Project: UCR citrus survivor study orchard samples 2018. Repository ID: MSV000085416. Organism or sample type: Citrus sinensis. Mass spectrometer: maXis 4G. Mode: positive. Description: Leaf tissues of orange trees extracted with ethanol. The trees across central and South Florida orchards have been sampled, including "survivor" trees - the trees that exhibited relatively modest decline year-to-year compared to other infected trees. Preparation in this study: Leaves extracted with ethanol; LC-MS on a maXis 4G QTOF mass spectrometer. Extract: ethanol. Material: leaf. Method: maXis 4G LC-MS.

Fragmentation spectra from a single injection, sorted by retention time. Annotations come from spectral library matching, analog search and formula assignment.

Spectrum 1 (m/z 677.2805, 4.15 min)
peak 127.0390 91 = C6H7O3+, peak 133.1034 75 = C7H14FO+, peak 157.1006 72 = C12H13+, peak 175.0367 66, peak 201.0939 80, peak 273.0642 66, peak 288.0897 148 = C9H16F2NO7+, peak 349.1421 81, peak 351.2096 123 = C16H29F2N2O4+, peak 419.1929 70, peak 599.2484 145 = C31H34F3N4O5+ (loss of C2H6O3), peak 617.2642 84, peak 659.2702 89 = C33H38F3N4O7+ (loss of H2O), peak 677.2784 1000 = C33H40F3N4O8+ (precursor)
Identity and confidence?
C33H40F3N4O8+ fits the precursor and fragments; [M+H]+ of C33H39F3N4O8. Structure not assigned.

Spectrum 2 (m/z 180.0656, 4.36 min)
peak 86.0234 1000 = C3H4NO2+ (loss of C6H6O), peak 89.0570 32, peak 104.0310 45, peak 105.0683 40, peak 107.0690 31, peak 109.0984 33, peak 120.0444 206 = C7H6NO+ (loss of C2H4O2), peak 121.0286 266 = C7H5O2+ (loss of C2H5NO), peak 137.0466 327 = C7H7NO2+•, peak 152.0699 401 = C8H10NO2+ (loss of CO), peak 163.1346 45, peak 165.0786 127, peak 165.9563 32, peak 180.0655 596 = C9H10NO3+ (precursor)
Best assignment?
Ion formula C9H10NO3+; adduct and structure open.

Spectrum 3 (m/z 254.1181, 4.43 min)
peak 77.0377 12, peak 105.0018 12, peak 105.0337 1000 = C7H5O+ (loss of C9H11NO), peak 106.0375 50, peak 127.0412 12, peak 188.0693 16, peak 205.0537 10, peak 211.1116 20, peak 224.1074 44 = C15H14NO+ (loss of CH2O), peak 226.0853 88, peak 254.1192 368 = C16H16NO2+ (precursor)
Best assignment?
Ion formula C16H16NO2+; adduct and structure open.

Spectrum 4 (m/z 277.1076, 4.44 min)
peak 115.0539 65 = C9H7+ (loss of C6H10O5), peak 161.0604 200 = C10H9O2+ (loss of C5H8O3), peak 175.0397 70 = C10H7O3+ (loss of C5H10O2), peak 187.0391 106 = C11H7O3+ (loss of C4H10O2), peak 189.0548 120 = C11H9O3+ (loss of C4H8O2), peak 190.0625 521 = C11H10O3+•, peak 191.0650 61, peak 203.0707 53 = C12H11O3+ (loss of C3H6O2), peak 227.0897 65, peak 229.0880 238, peak 245.0811 1000 = C14H13O4+ (loss of CH4O), peak 246.0848 160, peak 257.1404 52, peak 277.1095 496 = C15H17O5+ (precursor)
Identity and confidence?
Ion C15H17O5+, likely [M+H]+ of C15H16O5; structure open. Likely class: Coumarins and derivatives.

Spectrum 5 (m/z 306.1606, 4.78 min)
peak 116.0505 55 = C8H6N+ (loss of C11H14N2O), peak 130.0652 72 = C9H8N+ (loss of C10H12N2O), peak 132.0819 27, peak 134.0599 1000 = C8H8NO+ (loss of C11H12N2), peak 135.0632 61, peak 144.0433 33, peak 146.0610 27, peak 171.0922 58 = C11H11N2+ (loss of C8H9NO), peak 189.1023 85 = C11H13N2O+ (loss of C8H7N), peak 247.1236 113 = C17H15N2+ (loss of C2H5NO), peak 275.1189 119 = C18H15N2O+ (loss of CH5N), peak 276.1235 28, peak 288.1497 50 = C19H18N3+ (loss of H2O), peak 306.1604 400 = C19H20N3O+ (precursor)
Annotation?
Ion C19H20N3O+, likely [M+H]+ of C19H19N3O; structure open.

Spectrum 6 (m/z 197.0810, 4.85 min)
peak 119.0495 29 = C8H7O+ (loss of C2H6O3), peak 121.0626 13, peak 123.0448 9, peak 123.0813 22 = C8H11O+ (loss of C2H2O3), peak 133.0647 37 = C9H9O+ (loss of CH2O2 + H2O), peak 137.0598 18 = C8H9O2+ (loss of C2H4O2), peak 151.0754 192 = C9H11O2+ (loss of CH2O2), peak 152.0790 23, peak 155.0705 68 = C8H11O3+ (loss of C2H2O), peak 164.0451 18, peak 167.0340 17, peak 179.0700 341 = C10H11O3+ (loss of H2O), peak 180.0744 33, peak 197.0813 1000 = C10H13O4+ (precursor)
What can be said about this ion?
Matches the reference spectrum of Xanthoxylin. Formula C10H12O4, ion [M+H]+, structure COc1cc(O)c(C(C)=O)c(OC)c1. Class: Organooxygen compounds.

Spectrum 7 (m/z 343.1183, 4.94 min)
peak 133.0649 22 = C9H9O+, peak 153.0202 40, peak 181.0126 46 = C8H5O5+ (loss of C11H14O), peak 261.0796 17, peak 284.0684 47, peak 285.0768 101 = C16H13O5+ (loss of C3H6O), peak 286.0749 20, peak 312.0635 42, peak 313.0708 686 = C17H13O6+ (loss of C2H6), peak 314.0738 96, peak 328.0952 79 = C18H16O6+•, peak 329.1032 13, peak 330.0747 55, peak 343.1186 1000 = C19H19O6+ (precursor)
Identity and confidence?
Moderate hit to 6-Demethoxytangeretin, COc1ccc(-c2cc(=O)c3c(OC)cc(OC)c(OC)c3o2)cc1; C19H18O6 as [M+H]+. The formula is firmer than the structure. (Flavonoids)

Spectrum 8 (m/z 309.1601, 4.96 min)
peak 93.0683 16, peak 105.0355 16, peak 117.0648 21, peak 135.0443 1000 = C8H7O2+ (loss of C11H14N2), peak 136.0466 64, peak 144.0808 372 = C10H10N+ (loss of C9H11NO2), peak 145.0842 38, peak 165.0930 17, peak 166.0871 73 = C9H12NO2+ (loss of C10H9N), peak 201.1075 18, peak 243.1065 28, peak 278.1177 24, peak 307.1955 23, peak 309.1624 148 = C19H21N2O2+ (precursor)
Identity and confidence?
Ion C19H21N2O2+, likely [M+H]+ of C19H20N2O2; structure open.
Ranked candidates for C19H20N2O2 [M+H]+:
N-[2-(1H-indol-3-yl)ethyl]-2-methoxy-N-methylbenzamide, COc1ccccc1C(=O)N(C)CCc1c[nH]c2ccccc12: 0.30
N-[2-(1H-indol-3-yl)ethyl]-4-methoxy-N-methylbenzamide, COc1ccc(C(=O)N(C)CCc2c[nH]c3ccccc23)cc1: 0.07
none of these: 0.63

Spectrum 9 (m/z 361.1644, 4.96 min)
peak 203.0328 55, peak 205.0489 56 = C11H9O4+ (loss of C9H16O2), peak 217.0494 79 = C12H9O4+ (loss of C8H16O2), peak 231.0311 69, peak 232.0350 65, peak 233.0449 817 = C12H9O5+ (loss of C8H16O), peak 234.0485 86, peak 247.0600 322 = C13H11O5+ (loss of C7H14O), peak 259.0963 218 = C15H15O4+ (loss of C5H10O2), peak 273.1119 149 = C16H17O4+ (loss of C4H8O2), peak 289.1077 1000 = C16H17O5+ (loss of C4H8O), peak 290.1093 140, peak 315.1592 281 = C19H23O4+ (loss of CH2O2), peak 361.1657 157 = C20H25O6+ (precursor)
Annotation?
Ion C20H25O6+, likely [M+H]+ of C20H24O6; structure open.

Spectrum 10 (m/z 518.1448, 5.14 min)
peak 230.0450 27, peak 258.0400 23, peak 259.0472 98, peak 259.0967 20, peak 259.1687 21, peak 260.0515 11, peak 273.0635 235 = C14H11NO5+•, peak 274.0709 1000 = C14H12NO5+, peak 275.0747 158, peak 276.0784 15, peak 518.1455 121 = C28H24NO9+ (precursor)
Annotation?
Ion formula C28H24NO9+; adduct and structure open. Likely class: Quinolines and derivatives.

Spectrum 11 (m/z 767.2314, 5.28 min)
peak 251.0673 74 = C14H12NaO3+, peak 254.1161 38, peak 259.0965 51 = C15H15O4+, peak 335.0514 72, peak 365.1001 1000 = C19H18NaO6+, peak 366.1037 245, peak 367.1065 53, peak 395.0739 182 = C19H16NaO8+, peak 410.0977 78, peak 425.1212 970 = C21H22NaO8+, peak 426.1247 235, peak 427.1317 50 = C28H20NaO3+, peak 537.2094 131 = C28H34NaO9+, peak 538.2134 45
Best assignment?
Ion formula C40H40NaO14+; adduct and structure open.
Ranked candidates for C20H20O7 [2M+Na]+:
Tangeritin, COc1ccc(-c2cc(=O)c3c(OC)c(OC)c(OC)c(OC)c3o2)cc1: 0.17
none of these: 0.83

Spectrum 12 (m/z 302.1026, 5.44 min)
peak 198.0535 19, peak 215.0572 29, peak 241.0731 76 = C14H11NO3+•, peak 242.1204 27, peak 244.0601 76 = C13H10NO4+ (loss of C3H6O), peak 258.0767 314 = C14H12NO4+ (loss of C2H4O), peak 259.0803 27, peak 269.0677 215 = C15H11NO4+•, peak 270.0712 45, peak 272.0540 59, peak 286.0721 170 = C15H12NO5+ (loss of CH4), peak 287.0782 275 = C15H13NO5+•, peak 288.0826 56, peak 302.1029 1000 = C16H16NO5+ (precursor)
What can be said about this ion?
Ion C16H16NO5+, likely [M+H]+ of C16H15NO5; structure open. Likely class: Quinolines and derivatives.
Ranked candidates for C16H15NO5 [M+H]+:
Citpressine I, COc1cc(O)c2c(=O)c3ccc(O)c(OC)c3n(C)c2c1: 0.22
1-hydroxy-3,5,6-trimethoxy-10H-acridin-9-one, COc1cc(O)c2c(=O)c3ccc(OC)c(OC)c3[nH]c2c1: 0.04
grandisine I, COc1cc(O)c2c(=O)c3ccc(OC)c(O)c3n(C)c2c1: 0.04
none of these: 0.70
